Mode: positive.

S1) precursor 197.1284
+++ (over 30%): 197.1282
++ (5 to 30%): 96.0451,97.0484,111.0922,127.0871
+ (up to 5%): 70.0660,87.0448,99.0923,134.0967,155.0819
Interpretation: The ion is C10H17N2O2+. tR 5.8 min.
Peak assignments: 70.0660 C4H8N+; 87.0448 C4H7O2+; 96.0451 C5H6NO+; 99.0923 C5H11N2+ (C5H6O2 lost); 111.0922 C6H11N2+ (C4H6O2 lost); 127.0871 C6H11N2O+ (C4H6O lost); 134.0967 C9H12N+ (CH5NO2 lost); 155.0819 C7H11N2O2+ (C3H6 lost); 197.1282 C10H17N2O2+ (precursor)

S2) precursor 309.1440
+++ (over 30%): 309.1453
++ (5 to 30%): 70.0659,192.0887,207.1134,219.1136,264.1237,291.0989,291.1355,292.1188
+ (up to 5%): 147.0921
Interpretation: Tentative composition C15H21N2O5+. tR 5.5 min.
Peak assignments: 70.0659 C4H8N+; 147.0921 C9H11N2+; 207.1134 C11H15N2O2+; 219.1136 C12H15N2O2+ (C3H6O3 lost); 264.1237 C14H18NO4+ (CH3NO lost); 291.1355 C15H19N2O4+ (H2O lost); 292.1188 C15H18NO5+ (NH3 lost); 309.1453 C15H21N2O5+ (precursor)

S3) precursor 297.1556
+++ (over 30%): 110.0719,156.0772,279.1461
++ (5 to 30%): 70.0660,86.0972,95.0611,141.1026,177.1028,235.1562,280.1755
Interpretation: No annotation. tR 5.8 min.

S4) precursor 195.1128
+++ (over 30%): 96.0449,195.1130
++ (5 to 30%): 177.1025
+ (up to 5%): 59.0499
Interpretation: The ion is C10H15N2O2+. tR 5.8 min.
Peak assignments: 59.0499 C3H7O+; 96.0449 C5H6NO+ (C5H9NO lost); 177.1025 C10H13N2O+ (H2O lost); 195.1130 C10H15N2O2+ (precursor)

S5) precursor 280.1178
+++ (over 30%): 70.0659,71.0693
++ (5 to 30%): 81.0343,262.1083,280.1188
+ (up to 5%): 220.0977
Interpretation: The ion is C14H18NO5+. Likely class: Carboxylic acids and derivatives. tR 5.6 min.
Peak assignments: 70.0659 C4H8N+; 81.0343 C5H5O+; 262.1083 C14H16NO4+ (H2O lost); 280.1188 C14H18NO5+ (precursor)

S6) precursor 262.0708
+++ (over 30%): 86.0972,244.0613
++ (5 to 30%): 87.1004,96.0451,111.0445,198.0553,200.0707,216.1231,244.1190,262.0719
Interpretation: Likely formula C13H11NO5 ([M+H]+, ion C13H12NO5+). tR 5.7 min.
Peak assignments: 96.0451 C5H6NO+; 111.0445 C6H7O2+; 198.0553 C12H8NO2+ (CH2O2 + H2O lost); 200.0707 C12H10NO2+ (CH2O3 lost); 244.0613 C13H10NO4+ (H2O lost); 262.0719 C13H12NO5+ (precursor)

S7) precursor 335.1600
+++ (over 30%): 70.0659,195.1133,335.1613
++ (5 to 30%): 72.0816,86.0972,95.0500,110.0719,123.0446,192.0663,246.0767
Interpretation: Level 4: C17H22N2O5 | [M+H]+. tR 5.4 min.
Peak assignments: 70.0659 C4H8N+; 72.0816 C4H10N+; 86.0972 C5H12N+; 95.0500 C6H7O+; 123.0446 C7H7O2+; 192.0663 C10H10NO3+; 195.1133 C10H15N2O2+; 246.0767 C13H12NO4+ (C4H11NO lost); 335.1613 C17H23N2O5+ (precursor)

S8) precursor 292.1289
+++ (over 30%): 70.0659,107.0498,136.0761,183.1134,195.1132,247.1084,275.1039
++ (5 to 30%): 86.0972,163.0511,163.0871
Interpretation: Unassigned. tR 5.5 min.

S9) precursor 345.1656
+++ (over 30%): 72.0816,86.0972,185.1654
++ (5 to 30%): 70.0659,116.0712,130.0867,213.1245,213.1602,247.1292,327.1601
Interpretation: Likely formula C15H24N2O7 ([M+H]+, ion C15H25N2O7+). tR 5.8 min.
Peak assignments: 70.0659 C4H8N+; 72.0816 C4H10N+; 86.0972 C5H12N+; 116.0712 C5H10NO2+; 130.0867 C6H12NO2+; 185.1654 C10H21N2O+; 213.1245 C10H17N2O3+; 213.1602 C11H21N2O2+; 247.1292 C10H19N2O5+ (C5H6O2 lost)

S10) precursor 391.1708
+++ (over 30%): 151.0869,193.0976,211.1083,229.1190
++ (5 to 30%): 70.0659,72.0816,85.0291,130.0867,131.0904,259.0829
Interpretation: Likely formula C16H26N2O9 ([M+H]+, ion C16H27N2O9+). tR 5.4 min.
Peak assignments: 70.0659 C4H8N+; 72.0816 C4H10N+; 85.0291 C4H5O2+; 130.0867 C6H12NO2+; 151.0869 C8H11N2O+; 193.0976 C10H13N2O2+; 211.1083 C10H15N2O3+; 229.1190 C10H17N2O4+; 259.0829 C11H15O7+

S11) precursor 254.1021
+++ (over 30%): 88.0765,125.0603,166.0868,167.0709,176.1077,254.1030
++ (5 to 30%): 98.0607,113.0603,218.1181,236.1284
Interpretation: The ion is C12H16NO5+. tR 5.5 min.
Peak assignments: 88.0765 C4H10NO+; 98.0607 C5H8NO+; 113.0603 C6H9O2+; 125.0603 C7H9O2+; 166.0868 C9H12NO2+ (C3H4O3 lost); 167.0709 C9H11O3+ (C3H5NO2 lost); 176.1077 C11H14NO+ (CH2O4 lost); 254.1030 C12H16NO5+ (precursor)

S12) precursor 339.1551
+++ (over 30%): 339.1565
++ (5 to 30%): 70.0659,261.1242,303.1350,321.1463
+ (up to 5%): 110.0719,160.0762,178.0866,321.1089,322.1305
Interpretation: Tentative composition C16H23N2O6+. tR 5.5 min.
Peak assignments: 70.0659 C4H8N+; 160.0762 C10H10NO+; 178.0866 C10H12NO2+; 261.1242 C14H17N2O3+ (C2H6O3 lost); 303.1350 C16H19N2O4+ (2 H2O lost); 321.1463 C16H21N2O5+ (H2O lost); 322.1305 C16H20NO6+ (NH3 lost); 339.1565 C16H23N2O6+ (precursor)

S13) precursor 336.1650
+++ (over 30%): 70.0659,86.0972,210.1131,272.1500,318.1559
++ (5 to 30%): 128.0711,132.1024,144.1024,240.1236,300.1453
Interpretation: Likely formula C14H25NO8 ([M+H]+, ion C14H26NO8+). Likely class: Carboxylic acids and derivatives. tR 5.8 min.
Peak assignments: 70.0659 C4H8N+; 86.0972 C5H12N+; 128.0711 C6H10NO2+; 132.1024 C6H14NO2+; 144.1024 C7H14NO2+; 210.1131 C11H16NO3+; 240.1236 C12H18NO4+ (C2H8O4 lost); 272.1500 C13H22NO5+ (CH2O2 + H2O lost); 300.1453 C14H22NO6+ (2 H2O lost); 318.1559 C14H24NO7+ (H2O lost)

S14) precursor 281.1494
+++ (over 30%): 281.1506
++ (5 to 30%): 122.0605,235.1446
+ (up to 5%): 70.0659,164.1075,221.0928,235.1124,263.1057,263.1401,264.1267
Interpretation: Likely formula C14H20N2O4 ([M+H]+, ion C14H21N2O4+). Likely class: Carboxylic acids and derivatives. tR 5.8 min.
Peak assignments: 70.0659 C4H8N+; 122.0605 C7H8NO+; 164.1075 C10H14NO+; 221.0928 C11H13N2O3+ (C3H8O lost); 235.1446 C13H19N2O2+ (CH2O2 lost); 263.1401 C14H19N2O3+ (H2O lost); 281.1506 C14H21N2O4+ (precursor)

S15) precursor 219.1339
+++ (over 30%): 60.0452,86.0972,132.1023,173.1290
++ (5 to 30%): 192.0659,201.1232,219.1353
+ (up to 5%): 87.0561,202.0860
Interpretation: Serylleucine, C9H18N2O4, [M+H]+, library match (level 2). SMILES CC(C)CC(NC(=O)C(N)CO)C(=O)O A positional isomer or stereoisomer could give the same spectrum. Compound class: Carboxylic acids and derivatives. tR 5.8 min.
Peak assignments: 60.0452 C2H6NO+; 86.0972 C5H12N+; 87.0561 C3H7N2O+; 132.1023 C6H14NO2+ (C3H5NO2 lost); 173.1290 C8H17N2O2+ (CH2O2 lost); 219.1353 C9H19N2O4+ (precursor)

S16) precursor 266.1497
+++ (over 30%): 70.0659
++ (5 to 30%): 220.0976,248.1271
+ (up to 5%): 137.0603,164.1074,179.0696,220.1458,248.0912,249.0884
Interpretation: No confident match or formula. tR 5.5 min.

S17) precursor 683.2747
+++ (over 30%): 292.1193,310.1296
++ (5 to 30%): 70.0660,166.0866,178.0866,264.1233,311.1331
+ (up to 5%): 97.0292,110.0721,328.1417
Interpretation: Unassigned. tR 5.6 min.

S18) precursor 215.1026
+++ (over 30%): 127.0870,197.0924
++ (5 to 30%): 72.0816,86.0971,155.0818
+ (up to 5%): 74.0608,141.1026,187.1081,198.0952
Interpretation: Likely formula C9H14N2O4 ([M+H]+, ion C9H15N2O4+). Likely class: Carboxylic acids and derivatives. tR 5.8 min.
Peak assignments: 72.0816 C4H10N+; 74.0608 C3H8NO+; 86.0971 C5H12N+; 127.0870 C6H11N2O+ (C3H4O3 lost); 155.0818 C7H11N2O2+ (C2H4O2 lost); 197.0924 C9H13N2O3+ (H2O lost)
Chance of each structure for C9H14N2O4 [M+H]+: Cairomycin A, CC(C)C1NC(=O)C(CC(=O)O)NC1=O 0.10; not listed 0.90

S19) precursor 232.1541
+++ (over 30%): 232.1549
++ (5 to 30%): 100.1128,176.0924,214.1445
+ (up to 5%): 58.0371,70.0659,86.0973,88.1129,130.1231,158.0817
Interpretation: The ion is C11H22NO4+. tR 5.5 min.
Peak assignments: 70.0659 C4H8N+; 86.0973 C5H12N+; 88.1129 C5H14N+; 100.1128 C6H14N+; 130.1231 C7H16NO+; 158.0817 C7H12NO3+ (C4H10O lost); 176.0924 C7H14NO4+ (C4H8 lost); 214.1445 C11H20NO3+ (H2O lost); 232.1549 C11H22NO4+ (precursor)

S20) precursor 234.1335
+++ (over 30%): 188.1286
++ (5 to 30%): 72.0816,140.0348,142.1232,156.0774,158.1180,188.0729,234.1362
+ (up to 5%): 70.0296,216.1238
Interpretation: The ion is C10H20NO5+. Likely class: Carboxylic acids and derivatives. tR 5.4 min.
Peak assignments: 70.0296 C3H4NO+; 72.0816 C4H10N+; 142.1232 C8H16NO+ (C2H4O4 lost); 158.1180 C8H16NO2+ (C2H4O3 lost); 188.1286 C9H18NO3+ (CH2O2 lost); 216.1238 C10H18NO4+ (H2O lost); 234.1362 C10H20NO5+ (precursor)

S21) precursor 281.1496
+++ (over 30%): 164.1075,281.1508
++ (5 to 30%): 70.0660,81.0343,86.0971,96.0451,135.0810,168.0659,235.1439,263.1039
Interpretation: The ion is C14H21N2O4+. Likely class: Carboxylic acids and derivatives. tR 5.4 min.
Peak assignments: 70.0660 C4H8N+; 81.0343 C5H5O+; 86.0971 C5H12N+; 96.0451 C5H6NO+; 135.0810 C9H11O+; 164.1075 C10H14NO+; 168.0659 C8H10NO3+; 281.1508 C14H21N2O4+ (precursor)

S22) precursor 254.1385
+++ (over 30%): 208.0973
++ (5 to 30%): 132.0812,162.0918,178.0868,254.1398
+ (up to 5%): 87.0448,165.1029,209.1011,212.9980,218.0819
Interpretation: Likely formula C13H19NO4 ([M+H]+, ion C13H20NO4+). tR 5.8 min.
Peak assignments: 87.0448 C4H7O2+; 132.0812 C9H10N+; 162.0918 C10H12NO+ (C3H8O3 lost); 178.0868 C10H12NO2+ (C3H8O2 lost); 208.0973 C11H14NO3+ (C2H6O lost); 254.1398 C13H20NO4+ (precursor)

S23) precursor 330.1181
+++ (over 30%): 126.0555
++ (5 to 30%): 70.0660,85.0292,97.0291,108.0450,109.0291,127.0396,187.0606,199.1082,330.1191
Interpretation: The ion is C14H20NO8+. tR 5.5 min.
Peak assignments: 70.0660 C4H8N+; 85.0292 C4H5O2+; 97.0291 C5H5O2+; 108.0450 C6H6NO+; 109.0291 C6H5O2+; 126.0555 C6H8NO2+; 127.0396 C6H7O3+; 187.0606 C8H11O5+; 330.1191 C14H20NO8+ (precursor)

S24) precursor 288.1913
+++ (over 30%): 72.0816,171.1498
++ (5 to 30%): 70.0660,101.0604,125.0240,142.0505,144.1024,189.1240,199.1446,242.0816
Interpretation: Likely formula C13H25N3O4 ([M+H]+, ion C13H26N3O4+). tR 5.5 min.
Peak assignments: 70.0660 C4H8N+; 72.0816 C4H10N+; 101.0604 C5H9O2+; 125.0240 C6H5O3+; 142.0505 C6H8NO3+; 144.1024 C7H14NO2+; 171.1498 C9H19N2O+; 189.1240 C8H17N2O3+ (C5H9NO lost); 199.1446 C10H19N2O2+ (C3H7NO2 lost)

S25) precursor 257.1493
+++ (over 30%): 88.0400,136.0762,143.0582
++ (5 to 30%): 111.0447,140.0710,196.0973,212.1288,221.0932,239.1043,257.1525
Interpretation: The ion is C12H21N2O4+. Another ion of the same compound would help confirm this. tR 5.8 min.
Peak assignments: 88.0400 C3H6NO2+; 111.0447 C6H7O2+; 136.0762 C8H10NO+; 140.0710 C7H10NO2+; 196.0973 C10H14NO3+ (C2H7NO lost); 212.1288 C11H18NO3+ (CH3NO lost); 257.1525 C12H21N2O4+ (precursor)

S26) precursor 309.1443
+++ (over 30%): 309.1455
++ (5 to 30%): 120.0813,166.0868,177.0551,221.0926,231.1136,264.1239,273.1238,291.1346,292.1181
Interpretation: The ion is C15H21N2O5+. tR 5.9 min.
Peak assignments: 120.0813 C8H10N+; 166.0868 C9H12NO2+; 177.0551 C10H9O3+; 221.0926 C11H13N2O3+ (C4H8O2 lost); 231.1136 C13H15N2O2+ (C2H6O3 lost); 264.1239 C14H18NO4+ (CH3NO lost); 273.1238 C15H17N2O3+ (2 H2O lost); 291.1346 C15H19N2O4+ (H2O lost); 292.1181 C15H18NO5+ (NH3 lost); 309.1455 C15H21N2O5+ (precursor)

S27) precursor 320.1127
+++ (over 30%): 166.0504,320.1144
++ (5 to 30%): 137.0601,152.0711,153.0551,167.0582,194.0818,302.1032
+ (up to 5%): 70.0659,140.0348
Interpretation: The ion is C16H18NO6+. tR 5.6 min.
Peak assignments: 137.0601 C8H9O2+; 140.0348 C6H6NO3+; 152.0711 C8H10NO2+; 153.0551 C8H9O3+; 166.0504 C8H8NO3+; 167.0582 C8H9NO3+•; 194.0818 C10H12NO3+; 302.1032 C16H16NO5+ (H2O lost); 320.1144 C16H18NO6+ (precursor)

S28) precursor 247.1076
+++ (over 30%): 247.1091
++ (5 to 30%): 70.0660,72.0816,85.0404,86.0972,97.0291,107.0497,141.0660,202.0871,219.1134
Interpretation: The ion is C13H15N2O3+. tR 5.7 min.
Peak assignments: 70.0660 C4H8N+; 72.0816 C4H10N+; 85.0404 C3H5N2O+; 97.0291 C5H5O2+; 107.0497 C7H7O+; 141.0660 C6H9N2O2+; 202.0871 C12H12NO2+ (CH3NO lost); 219.1134 C12H15N2O2+ (CO lost); 247.1091 C13H15N2O3+ (precursor)

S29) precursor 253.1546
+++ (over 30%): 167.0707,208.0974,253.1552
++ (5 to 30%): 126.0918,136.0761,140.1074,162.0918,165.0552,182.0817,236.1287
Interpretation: The ion is C13H21N2O3+. tR 5.6 min.
Peak assignments: 126.0918 C7H12NO+; 136.0761 C8H10NO+; 140.1074 C8H14NO+; 162.0918 C10H12NO+ (C3H9NO2 lost); 165.0552 C9H9O3+ (C4H12N2 lost); 167.0707 C9H11O3+ (C4H10N2 lost); 182.0817 C9H12NO3+ (C4H9N lost); 208.0974 C11H14NO3+ (C2H7N lost); 236.1287 C13H18NO3+ (NH3 lost); 253.1552 C13H21N2O3+ (precursor)

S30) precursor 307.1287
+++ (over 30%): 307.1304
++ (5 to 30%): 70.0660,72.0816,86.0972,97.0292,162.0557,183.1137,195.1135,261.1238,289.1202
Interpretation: The ion is C15H19N2O5+. tR 5.8 min.
Peak assignments: 70.0660 C4H8N+; 72.0816 C4H10N+; 86.0972 C5H12N+; 97.0292 C5H5O2+; 162.0557 C9H8NO2+; 183.1137 C9H15N2O2+; 195.1135 C10H15N2O2+; 261.1238 C14H17N2O3+ (CH2O2 lost); 289.1202 C15H17N2O4+ (H2O lost); 307.1304 C15H19N2O5+ (precursor)

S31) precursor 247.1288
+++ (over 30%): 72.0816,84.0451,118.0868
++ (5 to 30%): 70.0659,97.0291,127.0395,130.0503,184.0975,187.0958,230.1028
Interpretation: The ion is C10H19N2O5+. Likely class: Carboxylic acids and derivatives. tR 5.4 min.
Peak assignments: 70.0659 C4H8N+; 72.0816 C4H10N+; 84.0451 C4H6NO+; 97.0291 C5H5O2+; 118.0868 C5H12NO2+; 127.0395 C6H7O3+; 130.0503 C5H8NO3+; 184.0975 C9H14NO3+ (CH5NO2 lost); 230.1028 C10H16NO5+ (NH3 lost)

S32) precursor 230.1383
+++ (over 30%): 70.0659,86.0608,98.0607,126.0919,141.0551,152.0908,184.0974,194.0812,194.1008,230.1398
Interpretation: The ion is C11H20NO4+. tR 5.6 min.
Peak assignments: 70.0659 C4H8N+; 86.0608 C4H8NO+; 98.0607 C5H8NO+; 126.0919 C7H12NO+; 141.0551 C7H9O3+ (C4H11NO lost); 184.0974 C9H14NO3+ (C2H6O lost); 230.1398 C11H20NO4+ (precursor)

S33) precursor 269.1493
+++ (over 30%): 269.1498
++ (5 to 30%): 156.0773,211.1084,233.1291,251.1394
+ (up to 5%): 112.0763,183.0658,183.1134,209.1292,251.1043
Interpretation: The ion is C13H21N2O4+. tR 5.7 min.
Peak assignments: 112.0763 C6H10NO+; 183.0658 C9H11O4+ (C4H10N2 lost); 183.1134 C9H15N2O2+ (C4H6O2 lost); 209.1292 C11H17N2O2+ (C2H4O2 lost); 211.1084 C10H15N2O3+ (C3H6O lost); 233.1291 C13H17N2O2+ (2 H2O lost); 251.1394 C13H19N2O3+ (H2O lost); 269.1498 C13H21N2O4+ (precursor)

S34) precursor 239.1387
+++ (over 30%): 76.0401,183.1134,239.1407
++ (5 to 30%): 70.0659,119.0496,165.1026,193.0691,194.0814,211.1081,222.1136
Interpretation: Tentative composition C12H19N2O3+. tR 5.6 min.
Peak assignments: 70.0659 C4H8N+; 76.0401 C2H6NO2+; 119.0496 C8H7O+; 165.1026 C9H13N2O+ (C3H6O2 lost); 183.1134 C9H15N2O2+ (C3H4O lost); 194.0814 C10H12NO3+ (C2H7N lost); 211.1081 C10H15N2O3+ (C2H4 lost); 222.1136 C12H16NO3+ (NH3 lost); 239.1407 C12H19N2O3+ (precursor)

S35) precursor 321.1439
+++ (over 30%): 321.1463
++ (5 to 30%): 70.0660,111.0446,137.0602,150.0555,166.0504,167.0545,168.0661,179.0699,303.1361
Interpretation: Tentative composition C16H21N2O5+. tR 5.6 min.
Peak assignments: 70.0660 C4H8N+; 111.0446 C6H7O2+; 137.0602 C8H9O2+; 150.0555 C8H8NO2+; 166.0504 C8H8NO3+; 168.0661 C8H10NO3+; 303.1361 C16H19N2O4+ (H2O lost); 321.1463 C16H21N2O5+ (precursor)

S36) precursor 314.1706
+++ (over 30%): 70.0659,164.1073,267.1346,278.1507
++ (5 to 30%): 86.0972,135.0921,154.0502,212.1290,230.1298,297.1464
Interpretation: No confident match or formula. tR 5.4 min.

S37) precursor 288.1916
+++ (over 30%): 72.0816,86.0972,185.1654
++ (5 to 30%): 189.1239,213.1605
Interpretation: Likely formula C13H25N3O4 ([M+H]+, ion C13H26N3O4+). Likely class: Polypeptides. tR 5.9 min.
Peak assignments: 72.0816 C4H10N+; 86.0972 C5H12N+; 185.1654 C10H21N2O+; 189.1239 C8H17N2O3+ (C5H9NO lost); 213.1605 C11H21N2O2+ (C2H5NO2 lost)
Chance of each structure for C13H25N3O4 [M+H]+: Ile-Val-Gly, CCC(C)C(N)C(=O)NC(C(=O)NCC(=O)O)C(C)C 0.43; Val-Ile-Gly, CCC(C)C(NC(=O)C(N)C(C)C)C(=O)NCC(=O)O 0.04; not listed 0.53

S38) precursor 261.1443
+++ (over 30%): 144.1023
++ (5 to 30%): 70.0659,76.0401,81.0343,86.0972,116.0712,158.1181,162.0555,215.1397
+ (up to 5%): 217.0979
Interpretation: Likely formula C11H20N2O5 ([M+H]+, ion C11H21N2O5+). Likely class: Carboxylic acids and derivatives. tR 5.4 min.
Peak assignments: 70.0659 C4H8N+; 76.0401 C2H6NO2+; 81.0343 C5H5O+; 86.0972 C5H12N+; 116.0712 C5H10NO2+; 144.1023 C7H14NO2+; 158.1181 C8H16NO2+; 162.0555 C9H8NO2+ (C2H13NO3 lost); 215.1397 C10H19N2O3+ (CH2O2 lost)

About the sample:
Source given for the study: cereal vinegar sediment (food)
Mass spectrometer: Q Exactive HF-X
This injection: material: cereal vinegar sediment; method: positive mode, HSS T3, Q Exactive HF-X; extract: 80% methanol
Dataset: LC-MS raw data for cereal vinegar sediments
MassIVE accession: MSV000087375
